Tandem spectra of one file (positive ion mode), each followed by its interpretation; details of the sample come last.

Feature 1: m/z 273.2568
55.055 : 79 "C4H7+"
57.070 : 82 "C4H9+"
67.055 : 149 "C5H7+"
69.070 : 342 "C5H9+"
79.054 : 65 "C6H7+"
81.070 : 762 "C6H9+"
83.086 : 175 "C6H11+"
93.070 : 288 "C7H9+"
95.085 : 878 "C7H11+"
97.101 : 169 "C7H13+"
105.070 : 198 "C8H9+"
107.085 : 598 "C8H11+"
109.101 : 830 "C8H13+"
111.117 : 79 "C8H15+"
119.085 : 247 "C9H11+"
121.101 : 715 "C9H13+"
123.117 : 818 "C9H15+"
133.101 : 169
135.117 : 517 "C10H15+"
137.132 : 233 "C10H17+"
147.117 : 248 "C11H15+"
149.133 : 894 "C11H17+"
150.136 : 46
151.148 : 134 "C11H19+"
161.132 : 544 "C12H17+"
163.148 : 538 "C12H19+"
165.164 : 50 "C12H21+"
175.148 : 260 "C13H19+ (C7H14 lost)"
177.164 : 321 "C13H21+ (C7H12 lost)"
189.164 : 324 "C14H21+ (C6H12 lost)"
191.179 : 200 "C14H23+ (C6H10 lost)"
203.179 : 301 "C15H23+ (C5H10 lost)"
217.195 : 538 "C16H25+ (C4H8 lost)"
218.198 : 46
231.211 : 48 "C17H27+ (C3H6 lost)"
273.257 : 999 "C20H33+ (precursor)"
Result: Ion formula C20H33+; adduct and structure open. Estimated probability 1.00. It comes off at 7.9 min.

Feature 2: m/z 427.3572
55.055 : 43 "C4H7+"
57.070 : 57 "C4H9+"
69.070 : 258 "C5H9+"
71.086 : 31
81.070 : 65 "C6H9+"
83.086 : 128 "C6H11+"
95.086 : 63 "C7H11+"
97.101 : 70 "C7H13+"
109.101 : 46 "C8H13+"
111.117 : 36
123.117 : 25
137.096 : 25
149.096 : 83 "C10H13O+"
163.112 : 70 "C11H15O+"
165.091 : 999 "C10H13O2+"
166.094 : 38
175.111 : 26
177.091 : 71 "C11H13O2+"
191.107 : 78 "C12H15O2+"
203.107 : 57 "C13H15O2+"
203.143 : 25
205.122 : 112 "C13H17O2+"
219.138 : 30
231.138 : 22
427.357 : 60 "C29H47O2+ (precursor)"
Result: Ion formula C29H47O2+; adduct and structure open. Likely class: Prenol lipids. Estimated probability 0.99. It comes off at 7.9 min.

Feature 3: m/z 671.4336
57.070 : 108 "C4H9+"
59.050 : 50 "C3H7O+"
67.054 : 32
69.070 : 35
71.086 : 64 "C5H11+"
73.028 : 28
73.065 : 25
81.070 : 69 "C6H9+"
85.101 : 39
87.044 : 55 "C4H7O2+"
89.060 : 254 "C4H9O2+"
91.054 : 21
95.086 : 77 "C7H11+"
97.101 : 24
109.101 : 33
133.086 : 144
171.138 : 999 "C10H19O2+"
172.141 : 590
173.144 : 186
177.112 : 40 "C8H17O4+"
199.169 : 854 "C12H23O2+"
200.173 : 645
201.175 : 230
202.177 : 27
227.201 : 37
283.263 : 719 "C18H35O2+"
284.266 : 193
671.433 : 364 "C34H64NaO11+ (precursor)"
Result: Likely formula C34H64O11 ([M+Na]+, ion C34H64NaO11+). This ion alone may not settle the call. Estimated probability 0.91. It comes off at 8.1 min.

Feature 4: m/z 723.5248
55.055 : 24
67.055 : 32
69.070 : 48 "C5H9+"
81.070 : 57 "C6H9+"
83.086 : 41 "C6H11+"
87.044 : 25
89.060 : 218 "C4H9O2+"
93.070 : 22
95.085 : 56 "C7H11+"
97.101 : 29
109.101 : 28
121.101 : 27
133.086 : 122
177.112 : 22
309.278 : 999 "C20H37O2+"
310.281 : 92
Result: Ion formula C38H75O12+; adduct and structure open. Estimated probability 0.97. It comes off at 8.0 min.

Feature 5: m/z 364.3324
67.055 : 9
69.070 : 8
81.070 : 9
83.086 : 8
95.085 : 11
97.101 : 7
171.137 : 8
280.299 : 44 "C19H38N+ (C3H4N2O lost)"
284.265 : 7
294.315 : 339 "C20H40N+ (C2H2N2O lost)"
295.319 : 34
336.337 : 21 "C21H42N3+ (CO lost)"
364.332 : 999 "C22H42N3O+ (precursor)"
Result: Ion formula C22H42N3O+; adduct and structure open. Estimated probability 0.90. It comes off at 8.1 min.

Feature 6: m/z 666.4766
57.070 : 31
59.050 : 51 "C3H7O+"
67.055 : 26
69.070 : 40
73.029 : 21
81.070 : 43 "C6H9+"
83.086 : 31
86.060 : 25
87.044 : 56 "C4H7O2+"
89.060 : 131 "C4H9O2+"
95.086 : 43 "C7H11+"
97.101 : 26
103.039 : 113 "C4H7O3+"
109.101 : 22
131.070 : 28
133.086 : 73
165.091 : 77 "C10H13O2+"
171.138 : 94 "C10H19O2+"
227.201 : 90 "C14H27O2+"
309.278 : 999 "C20H37O2+"
310.282 : 71
Result: Likely formula C34H64O11 ([M+NH4]+, ion C34H68NO11+). Estimated probability 0.98. It comes off at 8.0 min.
Structure candidates for C34H64O11 [M+NH4]+, most likely first: CCCCCCCCC=CCCCCCCCC(=O)OCCOCCOCCOCCOCCOCCOCCOCC(=O)O (in silico) (0.10) | CCCCCCCCC=CCCCCCCCC(=O)OCCOCCOCC(OCCO)C1OCC(OCCO)C1OCCO (0.05) | CCCCCCCCC=CCCCCCCCC(=O)OCCOCC(OCCO)C1OCC(OCCOCCO)C1OCCO (0.05) | not listed (0.80)

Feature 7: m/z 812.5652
55.055 : 49 "C4H7+"
57.070 : 72 "C4H9+"
60.045 : 70 "C2H6NO+"
67.055 : 119 "C5H7+"
69.070 : 88 "C5H9+"
71.086 : 55 "C5H11+"
73.065 : 24
79.054 : 29
81.070 : 175 "C6H9+"
83.086 : 89 "C6H11+"
84.045 : 58 "C4H6NO+"
85.101 : 38
87.044 : 76 "C4H7O2+"
89.060 : 264
91.054 : 27
93.070 : 34
95.086 : 167 "C7H11+"
97.101 : 77 "C7H13+"
107.085 : 26
109.101 : 91 "C8H13+"
121.101 : 28
123.116 : 40 "C9H15+"
133.086 : 164
135.116 : 26
177.113 : 38
266.284 : 67 "C18H36N+"
268.263 : 23
284.294 : 52 "C18H38NO+"
308.294 : 103 "C20H38NO+"
309.278 : 370 "C20H37O2+"
310.282 : 71
326.305 : 224 "C20H40NO2+"
447.346 : 40
534.525 : 67 "C35H68NO2+"
552.535 : 999 "C35H70NO3+"
553.538 : 148
Result: Likely formula C41H82NO12P ([M+H]+, ion C41H83NO12P+). Likely class: Sphingolipids. Estimated probability 0.93. It comes off at 8.0 min.

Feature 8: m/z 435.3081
57.070 : 10
71.086 : 7
81.070 : 7
89.060 : 11
95.086 : 8
98.984 : 305
116.995 : 7
315.264 : 6
375.288 : 31 "C22H40NaO3+ (C2H4O2 lost)"
435.308 : 999 "C24H44NaO5+ (precursor)"
Result: Likely formula C24H44O5 ([M+Na]+, ion C24H44NaO5+). Estimated probability 0.97. It comes off at 7.7 min.

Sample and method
Organism: Homo sapiens
Instrument: Q Exactive
Study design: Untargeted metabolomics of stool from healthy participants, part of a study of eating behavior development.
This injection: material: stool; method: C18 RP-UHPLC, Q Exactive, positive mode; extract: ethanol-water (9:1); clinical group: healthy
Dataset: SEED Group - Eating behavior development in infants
Keywords: Metabolomics
Repository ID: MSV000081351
